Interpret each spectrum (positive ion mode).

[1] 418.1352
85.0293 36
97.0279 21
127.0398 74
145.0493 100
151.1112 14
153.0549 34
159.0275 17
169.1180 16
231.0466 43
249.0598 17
Peaks explained: 145.0493 C6H9O4+, 127.0398 C6H7O3+, 85.0293 C4H5O2+. Likely formula C17H20O11 ([M+NH4]+, ion C17H24NO11+). (p = 0.92). Elutes at 2.5 min.
Possible structures for C17H20O11 [M+NH4]+ (probability): COC(=O)c1ccccc1OC1OC(COC(=O)CC(=O)O)C(O)C(O)C1O (in silico) (11%); other (89%)

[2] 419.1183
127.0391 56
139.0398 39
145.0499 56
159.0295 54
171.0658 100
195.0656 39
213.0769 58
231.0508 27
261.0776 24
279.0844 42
Assigned ions: 213.0769 C10H13O5+, 171.0658 C8H11O4+. Likely formula C17H22O12 ([M+H]+, ion C17H23O12+). Class: Organooxygen compounds. (p = 0.96). Elutes at 1.4 min.
Possible structures for C17H22O12 [M+H]+ (probability): COc1cc(OC2OC(COC(=O)CC(=O)O)C(O)C(O)C2O)cc(OC)c1O (in silico) (10%); COc1cc(OC2OC(COC(=O)CC(=O)O)C(O)C(O)C2O)cc(O)c1OC (in silico) (3%); other (87%)

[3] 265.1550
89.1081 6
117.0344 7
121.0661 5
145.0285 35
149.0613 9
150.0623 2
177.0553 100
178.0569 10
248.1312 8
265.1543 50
Marker ions: 177.0553 feruloyl acylium. Putatively Feruloylputrescine (C14H20N2O3, [M+H]+): COc1cc(C=CC(=O)NCCCCN)ccc1O. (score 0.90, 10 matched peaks). Elutes at 1.3 min.

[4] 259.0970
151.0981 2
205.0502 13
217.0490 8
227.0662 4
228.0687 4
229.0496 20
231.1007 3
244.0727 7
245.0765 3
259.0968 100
Fragment formulas: 229.0496 C13H9O4+, 217.0490 C12H9O4+, 205.0502 C11H9O4+. The ion is C15H15O4+. (p = 1.00). Elutes at 0.4 min.

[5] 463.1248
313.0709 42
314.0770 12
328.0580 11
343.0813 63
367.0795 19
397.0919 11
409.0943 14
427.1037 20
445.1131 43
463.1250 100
Assigned ions: 445.1131 C22H21O10+, 343.0813 C18H15O7+. The ion is C22H23O11+. (p = 1.00). Elutes at 2.6 min.

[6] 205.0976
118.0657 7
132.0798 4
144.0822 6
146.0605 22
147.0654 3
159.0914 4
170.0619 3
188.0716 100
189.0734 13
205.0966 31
Losses: H3N (ammonia) to 188.0716, CH2O2 (formic acid (or H2O + CO)) to 159.0914. Diagnostic: 159.0914 tryptophan immonium. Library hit: Tryptophan; C11H12N2O2; [M+H]+; NC(Cc1c[nH]c2ccccc12)C(=O)O. Could also be O=C(O)CNCc1c[nH]c2ccccc12. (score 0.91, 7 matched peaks). Elutes at 1.3 min.

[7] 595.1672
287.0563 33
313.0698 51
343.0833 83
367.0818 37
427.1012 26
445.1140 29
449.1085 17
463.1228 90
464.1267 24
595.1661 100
Fragment formulas: 463.1228 C22H23O11+, 367.0818 C20H15O7+. The ion is C27H31O15+. (p = 1.00). Elutes at 2.5 min.

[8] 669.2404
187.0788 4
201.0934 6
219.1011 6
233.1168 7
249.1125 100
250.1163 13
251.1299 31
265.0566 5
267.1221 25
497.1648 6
Likely formula C31H40O16 ([M+H]+, ion C31H41O16+). (p = 0.97). Elutes at 2.4 min.
Possible structures for C31H40O16 [M+H]+ (probability): COc1cc(C2c3c(cc(OC)c(O)c3OC)CC(CO)C2COC2OC(COC(=O)CC(=O)O)C(O)C(O)C2O)cc(OC)c1O (in silico) (16%); COc1cc(C2c3c(cc(OC)c(O)c3OC)CC(COC3OC(COC(=O)CC(=O)O)C(O)C(O)C3O)C2CO)cc(OC)c1O (in silico) (4%); other (80%)

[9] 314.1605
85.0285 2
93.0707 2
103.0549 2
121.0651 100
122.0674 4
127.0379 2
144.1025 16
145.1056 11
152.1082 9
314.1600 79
Fragment formulas: 144.1025 C7H14NO2+, 121.0651 C8H9O+. Likely formula C15H23NO6 ([M+H]+, ion C15H24NO6+). (p = 0.96). Elutes at 0.3 min.
Possible structures for C15H23NO6 [M+H]+ (probability): CNCCc1ccc(OC2OC(CO)C(O)C(O)C2O)cc1 (in silico) (23%); other (77%)

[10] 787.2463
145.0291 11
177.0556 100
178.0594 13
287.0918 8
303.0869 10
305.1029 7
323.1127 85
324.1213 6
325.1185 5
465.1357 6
Fragment formulas: 323.1127 C16H19O7+, 177.0556 C10H9O3+. Likely formula C38H42O18 ([M+H]+, ion C38H43O18+). (p = 0.95). Elutes at 4.1 min.

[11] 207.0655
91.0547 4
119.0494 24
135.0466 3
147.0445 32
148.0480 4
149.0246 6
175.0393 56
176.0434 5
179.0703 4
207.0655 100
Assigned ions: 175.0393 C10H7O3+, 147.0445 C9H7O2+, 119.0494 C8H7O+. The ion is C11H11O4+. May be an in-source fragment. (p = 1.00). Elutes at 2.8 min.

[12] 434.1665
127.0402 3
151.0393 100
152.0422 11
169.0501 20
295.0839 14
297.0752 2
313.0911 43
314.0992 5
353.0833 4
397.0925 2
Likely formula C18H24O11 ([M+NH4]+, ion C18H28NO11+). (p = 0.99). Elutes at 2.3 min.
Possible structures for C18H24O11 [M+NH4]+ (probability): COc1cc(C(=O)OCC2OC(OC(C)(C)C(=O)O)C(O)C(O)C2O)ccc1O (in silico) (21%); other (79%)

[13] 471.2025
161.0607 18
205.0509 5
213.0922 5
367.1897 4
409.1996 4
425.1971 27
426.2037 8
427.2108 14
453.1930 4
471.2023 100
Main product ions: 425.1971 C25H29O6+, 161.0607 C10H9O2+. The ion is C26H31O8+. (p = 1.00). Elutes at 4.8 min.

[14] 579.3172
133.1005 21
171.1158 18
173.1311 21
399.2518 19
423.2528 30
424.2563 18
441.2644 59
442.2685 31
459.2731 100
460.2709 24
Main product ions: 459.2731 C27H39O6+, 441.2644 C27H37O5+, 133.1005 C10H13+. The ion is C31H47O10+. (p = 0.91). Elutes at 4.3 min.

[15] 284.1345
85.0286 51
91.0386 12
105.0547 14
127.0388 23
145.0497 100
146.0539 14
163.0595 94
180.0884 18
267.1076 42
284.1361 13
Peaks explained: 267.1076 C10H19O8+, 163.0595 C6H11O5+, 145.0497 C6H9O4+, 85.0286 C4H5O2+. Likely formula C10H18O8 ([M+NH4]+, ion C10H22NO8+). (p = 0.97). Elutes at 0.4 min.

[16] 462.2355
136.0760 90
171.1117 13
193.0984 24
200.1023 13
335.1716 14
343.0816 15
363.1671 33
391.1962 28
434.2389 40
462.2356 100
Assigned ions: 434.2389 C21H32N5O5+, 363.1671 C17H23N4O5+, 136.0760 C8H10NO+. Likely formula C22H31N5O6 ([M+H]+, ion C22H32N5O6+). (p = 0.99). Elutes at 2.6 min.

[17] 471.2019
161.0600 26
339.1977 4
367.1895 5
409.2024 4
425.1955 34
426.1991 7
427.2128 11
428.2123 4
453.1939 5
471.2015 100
Fragments: 425.1955 C25H29O6+, 161.0600 C10H9O2+. [M+H]+ of C26H30O8: Limonin, CC1(C)OC2CC(=O)OCC23C1CC(=O)C1(C)C3CCC2(C)C(c3ccoc3)OC(=O)C3OC321, or an isomer much like it. (p = 0.95). Elutes at 4.9 min.
Possible structures for C26H30O8 [M+H]+ (probability): Limonin, CC1(C)OC2CC(=O)OCC23C1CC(=O)C1(C)C3CCC2(C)C(c3ccoc3)OC(=O)C3OC321 (48%); other (52%)

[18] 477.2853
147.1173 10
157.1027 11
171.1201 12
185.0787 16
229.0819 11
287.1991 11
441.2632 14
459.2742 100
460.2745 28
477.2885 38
Main product ions: 459.2742 C27H39O6+, 441.2632 C27H37O5+, 147.1173 C11H15+. The ion is C27H41O7+. (p = 0.93). Elutes at 3.9 min.

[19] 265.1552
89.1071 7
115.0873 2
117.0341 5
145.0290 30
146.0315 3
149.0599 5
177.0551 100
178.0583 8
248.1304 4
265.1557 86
The precursor loses C10H8O3 (a feruloyl unit) to 89.1071. Diagnostic: 177.0551 feruloyl acylium. C14H20N2O3, seen as [M+H]+. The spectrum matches Feruloylputrescine, COc1cc(C=CC(=O)NCCCCN)ccc1O (MSI level 2). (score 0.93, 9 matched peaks). Elutes at 1.3 min.

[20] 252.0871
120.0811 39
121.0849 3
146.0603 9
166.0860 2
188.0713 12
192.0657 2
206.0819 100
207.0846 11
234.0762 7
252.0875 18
Peaks explained: 206.0819 C11H12NO3+, 120.0811 C8H10N+. The ion is C12H14NO5+. Class: Carboxylic acids and derivatives. (p = 1.00). Elutes at 2.0 min.

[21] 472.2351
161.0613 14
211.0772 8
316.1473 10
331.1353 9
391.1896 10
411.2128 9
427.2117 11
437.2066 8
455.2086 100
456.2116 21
[M+H]+ of C27H29N5O3: Zanubrutinib, C=CC(=O)N1CCC(C2CCNc3c(C(N)=O)c(-c4ccc(Oc5ccccc5)cc4)nn32)CC1. (p = 1.00). Elutes at 5.7 min.
Possible structures for C27H29N5O3 [M+H]+ (probability): Zanubrutinib, C=CC(=O)N1CCC(C2CCNc3c(C(N)=O)c(-c4ccc(Oc5ccccc5)cc4)nn32)CC1 (100%); other (0%)

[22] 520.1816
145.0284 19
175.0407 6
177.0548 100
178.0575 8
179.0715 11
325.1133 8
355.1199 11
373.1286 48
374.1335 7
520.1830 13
Fragments: 373.1286 C20H21O7+, 177.0548 C10H9O3+. Likely formula C25H29NO11 ([M+H]+, ion C25H30NO11+). (p = 0.96). Elutes at 2.2 min.
Possible structures for C25H29NO11 [M+H]+ (probability): COc1cc(C(O)C(CO)Oc2ccc(C=CC(=O)NC(CCC(=O)O)C(=O)O)cc2OC)ccc1O (in silico) (21%); other (79%)

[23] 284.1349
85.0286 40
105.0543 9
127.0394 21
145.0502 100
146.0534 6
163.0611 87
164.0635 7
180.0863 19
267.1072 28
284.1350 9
Peaks explained: 267.1072 C10H19O8+, 163.0611 C6H11O5+, 145.0502 C6H9O4+, 85.0286 C4H5O2+. Likely formula C10H18O8 ([M+NH4]+, ion C10H22NO8+). (p = 0.97). Elutes at 0.4 min.

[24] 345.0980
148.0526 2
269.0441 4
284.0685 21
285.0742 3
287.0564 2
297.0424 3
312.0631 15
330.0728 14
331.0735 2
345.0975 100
Assigned ions: 287.0564 C15H11O6+, 269.0441 C15H9O5+. Likely formula C18H16O7 ([M+H]+, ion C18H17O7+). (p = 0.97). Elutes at 4.9 min.
Possible structures for C18H16O7 [M+H]+ (probability): Cirsilineol, COc1cc(-c2cc(=O)c3c(O)c(OC)c(OC)cc3o2)ccc1O (50%); Eupatorin, COc1ccc(-c2cc(=O)c3c(O)c(OC)c(OC)cc3o2)cc1O (31%); other (19%)

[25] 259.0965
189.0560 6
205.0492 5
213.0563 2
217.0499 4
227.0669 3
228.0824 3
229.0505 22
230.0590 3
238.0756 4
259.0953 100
Assigned ions: 229.0505 C13H9O4+, 217.0499 C12H9O4+, 205.0492 C11H9O4+. The ion is C15H15O4+. (p = 0.99). Elutes at 1.6 min.
Possible structures for C15H14O4 [M+H]+ (probability): 5-Methoxyseselin, COc1cc2c(c3oc(=O)ccc13)C=CC(C)(C)O2 (10%); Xanthoxyletin, COc1c2c(cc3oc(=O)ccc13)OC(C)(C)C=C2 (8%); Alloxanthoxyletin, COc1cc2oc(=O)ccc2c2c1C=CC(C)(C)O2 (5%); 4-methoxy-8,8-dimethylpyrano[2,3-f]chromen-2-one, COc1cc(=O)oc2c3c(ccc12)OC(C)(C)C=C3 (4%); other (73%)

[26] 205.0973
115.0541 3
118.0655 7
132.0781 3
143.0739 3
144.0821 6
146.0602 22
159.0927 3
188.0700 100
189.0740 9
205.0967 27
Losses: H3N (ammonia) to 188.0700. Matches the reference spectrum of Tryptophan. Formula C11H12N2O2, ion [M+H]+, structure c1cccc2c(CC(N)C(=O)O)c[nH]c12. The isomer O=C(O)CNCc1c[nH]c2ccccc12 fits about as well. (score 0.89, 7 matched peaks). Elutes at 1.3 min.

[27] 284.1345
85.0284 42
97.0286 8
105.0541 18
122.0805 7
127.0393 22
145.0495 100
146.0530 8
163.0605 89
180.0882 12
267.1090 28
Assigned ions: 163.0605 C6H11O5+, 145.0495 C6H9O4+, 127.0393 C6H7O3+, 105.0541 C4H9O3+, 97.0286 C5H5O2+, 85.0284 C4H5O2+. Likely formula C10H18O8 ([M+NH4]+, ion C10H22NO8+). (p = 0.98). Elutes at 0.4 min.

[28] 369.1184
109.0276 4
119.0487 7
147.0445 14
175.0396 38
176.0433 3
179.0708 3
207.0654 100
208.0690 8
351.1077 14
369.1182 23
Fragments: 351.1077 C17H19O8+, 207.0654 C11H11O4+, 175.0396 C10H7O3+, 147.0445 C9H7O2+. The ion is C17H21O9+. Class: Cinnamic acids and derivatives. (p = 1.00). Elutes at 2.8 min.

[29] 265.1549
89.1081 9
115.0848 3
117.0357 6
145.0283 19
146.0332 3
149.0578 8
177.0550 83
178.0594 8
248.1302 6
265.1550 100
Fragment formulas: 177.0550 C10H9O3+, 145.0283 C9H5O2+. [M+H]+, C14H20N2O3, COc1cc(C=CC(=O)NCCCCN)ccc1O, Feruloylputrescine [level 2]. Elutes at 1.4 min.

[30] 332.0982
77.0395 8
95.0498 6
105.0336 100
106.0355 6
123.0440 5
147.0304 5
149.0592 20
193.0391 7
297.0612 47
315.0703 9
Fragments: 297.0612 C13H13O8+, 149.0592 C9H9O2+, 123.0440 C7H7O2+, 105.0336 C7H5O+, 95.0498 C6H7O+, 77.0395 C6H5+. Likely formula C13H14O9 ([M+NH4]+, ion C13H18NO9+). (p = 0.96). Elutes at 1.1 min.
Possible structures for C13H14O9 [M+NH4]+ (probability): 2-benzoyloxy-3,4,5-trihydroxyhexanedioic acid, O=C(OC(C(=O)O)C(O)C(O)C(O)C(=O)O)c1ccccc1 (50%); O=C(OC(C(O)C(=O)O)C(O)C(O)C(=O)O)c1ccccc1 (in silico) (4%); other (46%)

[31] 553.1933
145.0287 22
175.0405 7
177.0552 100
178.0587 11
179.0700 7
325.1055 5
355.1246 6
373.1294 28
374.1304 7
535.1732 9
Main product ions: 373.1294 C20H21O7+, 177.0552 C10H9O3+. Likely formula C26H32O13 ([M+H]+, ion C26H33O13+). (p = 0.91). Elutes at 2.1 min.

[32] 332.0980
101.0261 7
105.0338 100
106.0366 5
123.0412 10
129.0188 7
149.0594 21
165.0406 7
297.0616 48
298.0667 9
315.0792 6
Fragment formulas: 297.0616 C13H13O8+, 149.0594 C9H9O2+, 105.0338 C7H5O+. Likely formula C13H14O9 ([M+NH4]+, ion C13H18NO9+). (p = 0.98). Elutes at 1.1 min.
Possible structures for C13H14O9 [M+NH4]+ (probability): 2-benzoyloxy-3,4,5-trihydroxyhexanedioic acid, O=C(OC(C(=O)O)C(O)C(O)C(O)C(=O)O)c1ccccc1 (50%); O=C(OC(C(O)C(=O)O)C(O)C(O)C(=O)O)c1ccccc1 (in silico) (4%); other (46%)

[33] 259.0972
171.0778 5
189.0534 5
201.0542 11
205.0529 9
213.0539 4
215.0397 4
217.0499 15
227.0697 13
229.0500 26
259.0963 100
Peaks explained: 229.0500 C13H9O4+, 227.0697 C14H11O3+, 217.0499 C12H9O4+, 213.0539 C13H9O3+, 201.0542 C12H9O3+. The ion is C15H15O4+. Class: Coumarins and derivatives. (p = 1.00). Elutes at 1.5 min.
Possible structures for C15H14O4 [M+H]+ (probability): Alloxanthoxyletin, COc1cc2oc(=O)ccc2c2c1C=CC(C)(C)O2 (5%); 6-methoxy-8,8-dimethyl-2H,8H-pyrano[3,2-g]chromen-2-one, COC1=CC(C)(C)Oc2cc3oc(=O)ccc3cc21 (4%); Xanthoxyletin, COc1c2c(cc3oc(=O)ccc13)OC(C)(C)C=C2 (4%); other (87%)

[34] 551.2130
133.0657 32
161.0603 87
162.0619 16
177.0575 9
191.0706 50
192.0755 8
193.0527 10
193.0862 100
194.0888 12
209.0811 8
Fragment formulas: 193.0862 C11H13O3+, 191.0706 C11H11O3+, 161.0603 C10H9O2+, 133.0657 C9H9O+. The ion is C27H35O12+. (p = 1.00). Elutes at 2.3 min.

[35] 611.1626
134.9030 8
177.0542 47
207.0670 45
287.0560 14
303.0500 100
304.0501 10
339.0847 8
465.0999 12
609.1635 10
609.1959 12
Main product ions: 303.0500 C15H11O7+, 287.0560 C15H11O6+, 177.0542 C10H9O3+. The ion is C27H31O16+. Class: Flavonoids. (p = 0.94). Elutes at 2.4 min.

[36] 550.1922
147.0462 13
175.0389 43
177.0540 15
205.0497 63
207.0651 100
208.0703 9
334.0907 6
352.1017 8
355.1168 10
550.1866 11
Assigned ions: 355.1168 C20H19O6+, 207.0651 C11H11O4+, 205.0497 C11H9O4+, 177.0540 C10H9O3+, 175.0389 C10H7O3+. The ion is C26H32NO12+. (p = 0.98). Elutes at 2.7 min.

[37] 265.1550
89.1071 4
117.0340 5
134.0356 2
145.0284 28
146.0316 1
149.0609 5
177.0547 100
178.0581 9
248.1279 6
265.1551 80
Fragment formulas: 177.0547 C10H9O3+, 145.0284 C9H5O2+. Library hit: Feruloylputrescine; C14H20N2O3; [M+H]+; C(CCCN)NC(=O)C=Cc1ccc(O)c(OC)c1. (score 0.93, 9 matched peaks). Elutes at 1.5 min.

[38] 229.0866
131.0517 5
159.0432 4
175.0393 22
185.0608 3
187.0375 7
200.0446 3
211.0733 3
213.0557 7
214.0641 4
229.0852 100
Fragment formulas: 213.0557 C13H9O3+, 185.0608 C12H9O2+, 175.0393 C10H7O3+. The ion is C14H13O3+. (p = 0.98). Elutes at 1.5 min.
Possible structures (probability): Marmesin, CC(C)(O)C1Cc2cc3ccc(=O)oc3cc2O1 as [M+H-H2O]+ (26%); angenomalin, C=C(C)C1Cc2c(ccc3ccc(=O)oc23)O1 as [M+H]+ (17%); 2-prop-1-en-2-yl-2,3-dihydrofuro[2,3-g]chromen-6-one, C=C(C)C1Cc2cc3oc(=O)ccc3cc2O1 as [M+H]+ (8%); CC1(C)Oc2ccc3ccc(=O)oc3c2CC1O as [M+H-H2O]+ (8%); Aegelinol, CC1(C)Oc2cc3oc(=O)ccc3cc2CC1O as [M+H-H2O]+ (5%); other (36%)

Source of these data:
Organism: Citrus sinensis
Mass spectrometer: maXis 4G
Preparation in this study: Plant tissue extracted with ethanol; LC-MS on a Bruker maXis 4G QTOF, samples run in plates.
Material: Budwood
Hlb disease rating: 2
Genotype: rootstock: Swingle
Strain: Valencia
Health: Unclassified
Title: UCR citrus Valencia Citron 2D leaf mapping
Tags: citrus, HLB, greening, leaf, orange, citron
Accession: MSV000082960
